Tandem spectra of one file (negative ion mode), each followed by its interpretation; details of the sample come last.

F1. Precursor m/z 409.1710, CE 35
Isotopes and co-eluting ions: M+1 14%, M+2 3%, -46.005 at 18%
178.997 57
363.168 999 C16H27O9- loss of CH2O2
Call: The ion is C17H29O11-. Retention time: 24.5 min.

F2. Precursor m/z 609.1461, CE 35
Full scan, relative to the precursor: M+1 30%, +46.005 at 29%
447.113 999 C18H23O13-
489.180 154
531.148 24
Call: The ion is C27H29O16-. Retention time: 36.2 min.

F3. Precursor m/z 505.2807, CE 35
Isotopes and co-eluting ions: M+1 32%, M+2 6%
145.111 64
285.277 21
413.335 526
431.243 999 C25H35O6- loss of C3H6O2
Call: The ion is C28H41O8-. Retention time: 78.3 min.

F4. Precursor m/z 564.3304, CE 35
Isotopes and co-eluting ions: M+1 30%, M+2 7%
269.066 87
270.017 88 C10H9NO6P-
432.211 23
504.309 999 C25H47NO7P- loss of C2H4O2
Call: The ion is C27H51NO9P-. Retention time: 82.7 min.

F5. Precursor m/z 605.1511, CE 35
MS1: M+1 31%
269.066 999 C12H13O7-
311.157 49
443.155 56
455.191 25
473.138 338
545.129 234 C26H25O13- loss of C2H4O2
559.326 39
560.315 46
563.179 559
587.454 23
Call: The ion is C28H29O15-. Retention time: 104.1 min.

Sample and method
Listed for the study as a whole: Petroselinum crispum, blank sample
Mass spectrometer: LTQ-FT (Thermo Fisher Scientific)
Run details: organism: Petroselinum crispum; treatment: greenhouse grown; cultivar: Paramount; tissue: shoot
Data set: LC-MS analysis of parsley
Repository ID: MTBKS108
